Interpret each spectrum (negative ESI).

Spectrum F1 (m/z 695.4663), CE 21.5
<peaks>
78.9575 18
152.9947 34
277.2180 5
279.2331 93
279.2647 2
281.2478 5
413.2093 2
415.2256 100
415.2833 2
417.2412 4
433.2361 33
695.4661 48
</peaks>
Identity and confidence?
Level 3: PA 18:2_18:2 | C39H69O8P | [M-H]-. Chain lengths come from the fragments; sn-positions and double-bond positions are open. Observed at 784 s.
Annotated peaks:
- m/z 695.4661 precursor
- m/z 433.2361 C21H38O7P-
- m/z 415.2256 C21H36O6P-
- m/z 281.2478 C18H33O2-
- m/z 279.2331 C18H31O2-
- m/z 277.2180 C18H29O2-

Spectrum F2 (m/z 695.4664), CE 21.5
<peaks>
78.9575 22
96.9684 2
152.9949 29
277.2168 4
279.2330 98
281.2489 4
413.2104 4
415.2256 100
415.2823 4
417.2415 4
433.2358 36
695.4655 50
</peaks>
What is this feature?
Lipid: PA 18:2_18:2 (C39H69O8P, [M-H]-). Double-bond positions are not determined. Observed at 795 s.
Annotated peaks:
- m/z 695.4655 precursor
- m/z 433.2358 C21H38O7P-
- m/z 415.2256 C21H36O6P-
- m/z 413.2104 C21H34O6P-
- m/z 281.2489 C18H33O2-
- m/z 279.2330 C18H31O2-
- m/z 277.2168 C18H29O2-
- m/z 152.9949 C3H6O5P-

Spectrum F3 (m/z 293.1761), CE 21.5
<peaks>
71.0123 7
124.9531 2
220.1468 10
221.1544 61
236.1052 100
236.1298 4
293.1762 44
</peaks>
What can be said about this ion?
Composition C17H25O4-; not identified further. Observed at 787 s.
Annotated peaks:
- m/z 293.1762 precursor
- m/z 236.1052 C13H16O4-•
- m/z 221.1544 C14H21O2- (C3H4O2 lost)

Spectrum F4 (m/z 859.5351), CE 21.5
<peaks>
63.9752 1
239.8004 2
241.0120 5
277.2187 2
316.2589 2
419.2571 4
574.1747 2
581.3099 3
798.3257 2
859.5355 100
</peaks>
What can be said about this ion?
Likely formula C45H81O13P ([M-H]-, ion C45H80O13P-). Observed at 798 s.
Annotated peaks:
- m/z 859.5355 precursor
- m/z 581.3099 C27H50O11P-
- m/z 419.2571 C21H40O6P-
- m/z 241.0120 C6H10O8P-

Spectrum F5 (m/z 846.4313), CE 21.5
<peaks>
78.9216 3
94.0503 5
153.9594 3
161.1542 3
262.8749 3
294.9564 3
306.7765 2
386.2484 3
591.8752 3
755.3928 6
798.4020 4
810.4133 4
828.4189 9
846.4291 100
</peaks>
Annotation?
Unknown. Observed at 793 s.

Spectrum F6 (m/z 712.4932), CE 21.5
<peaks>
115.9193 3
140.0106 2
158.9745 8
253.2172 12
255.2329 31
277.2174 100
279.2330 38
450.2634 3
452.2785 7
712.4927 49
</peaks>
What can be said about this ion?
Fragments are those of a phosphatidylethanolamine. Mass fits PE 34:3, C39H72NO8P, as [M-H]-. Only the total of carbons and double bonds is known. Observed at 799 s.
Annotated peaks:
- m/z 712.4927 precursor
- m/z 452.2785 C21H43NO7P-
- m/z 279.2330 C18H31O2-
- m/z 277.2174 C18H29O2-
- m/z 255.2329 C16H31O2-
- m/z 253.2172 C16H29O2-

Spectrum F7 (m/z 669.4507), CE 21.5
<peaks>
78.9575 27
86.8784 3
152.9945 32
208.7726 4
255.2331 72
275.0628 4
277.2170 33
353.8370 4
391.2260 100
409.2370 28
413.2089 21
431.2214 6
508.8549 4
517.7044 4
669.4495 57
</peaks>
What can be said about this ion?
PA 16:0_18:3, C37H67O8P, [M-H]-; phosphatidic acid by its class-specific fragments. Double-bond positions are not determined. Observed at 795 s.
Annotated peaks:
- m/z 669.4495 precursor
- m/z 431.2214 C21H36O7P-
- m/z 413.2089 C21H34O6P-
- m/z 409.2370 C19H38O7P-
- m/z 391.2260 C19H36O6P-
- m/z 277.2170 C18H29O2-
- m/z 255.2331 C16H31O2-

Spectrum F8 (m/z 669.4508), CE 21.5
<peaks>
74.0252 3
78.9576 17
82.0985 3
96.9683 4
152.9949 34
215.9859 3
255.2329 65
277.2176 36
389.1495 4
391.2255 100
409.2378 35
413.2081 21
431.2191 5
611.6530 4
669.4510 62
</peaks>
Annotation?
Head-group and chain ions give phosphatidic acid: PA 16:0_18:3, C37H67O8P, [M-H]-. Observed at 783 s.
Annotated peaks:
- m/z 669.4510 precursor
- m/z 431.2191 C21H36O7P-
- m/z 391.2255 C19H36O6P-
- m/z 277.2176 C18H29O2-
- m/z 255.2329 C16H31O2-
- m/z 152.9949 C3H6O5P-

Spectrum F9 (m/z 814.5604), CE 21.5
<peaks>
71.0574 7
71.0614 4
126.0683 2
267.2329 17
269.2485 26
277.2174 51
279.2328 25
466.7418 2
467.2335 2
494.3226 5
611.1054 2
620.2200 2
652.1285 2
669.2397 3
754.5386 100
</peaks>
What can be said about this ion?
PC 35:3, C43H80NO8P, [M+HCOO]-; phosphatidylcholine by its class-specific fragments. Only the total of carbons and double bonds is known. Observed at 792 s.
Annotated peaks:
- m/z 754.5386 C42H77NO8P- (C2H4O2 lost)
- m/z 279.2328 C18H31O2-
- m/z 277.2174 C18H29O2-
- m/z 269.2485 C17H33O2-
- m/z 267.2329 C17H31O2-

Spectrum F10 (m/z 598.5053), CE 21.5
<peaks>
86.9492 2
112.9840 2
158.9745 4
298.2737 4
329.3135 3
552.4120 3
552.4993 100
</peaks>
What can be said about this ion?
Composition C35H68NO6-; not identified further. Observed at 787 s.
Annotated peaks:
- m/z 552.4993 C34H66NO4- (CH2O2 lost)

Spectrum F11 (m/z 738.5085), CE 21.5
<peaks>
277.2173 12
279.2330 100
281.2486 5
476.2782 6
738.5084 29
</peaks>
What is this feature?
phosphatidylethanolamine; PE 18:2_18:2; C41H74NO8P; [M-H]-. Double-bond positions are not determined. Observed at 797 s.
Annotated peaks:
- m/z 738.5084 precursor
- m/z 476.2782 C23H43NO7P-
- m/z 281.2486 C18H33O2-
- m/z 279.2330 C18H31O2-
- m/z 277.2173 C18H29O2-

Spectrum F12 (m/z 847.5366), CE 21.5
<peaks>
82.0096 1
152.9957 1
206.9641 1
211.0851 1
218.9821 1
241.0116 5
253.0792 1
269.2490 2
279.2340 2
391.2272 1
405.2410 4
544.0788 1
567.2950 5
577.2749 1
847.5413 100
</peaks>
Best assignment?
[M-H]- of PI 17:0_18:2, C44H81O13P (rule-based lipid annotation). Observed at 789 s.
Annotated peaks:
- m/z 847.5413 precursor
- m/z 567.2950 C26H48O11P-
- m/z 405.2410 C20H38O6P-
- m/z 391.2272 C26H31O3-
- m/z 269.2490 C17H33O2-
- m/z 241.0116 C6H10O8P-
- m/z 152.9957 C3H6O5P-

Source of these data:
Organism or sample type: Solanum lycopersicum
Mass spectrometer: Thermo Q Exactive Plus Orbitrap
Sample: extract: isopropanol/chloroform/methanol lipid extraction; material: roots; strain: Moneymaker; treatment: control (no waterlogging); method: C30 reversed phase, negative mode
Dataset: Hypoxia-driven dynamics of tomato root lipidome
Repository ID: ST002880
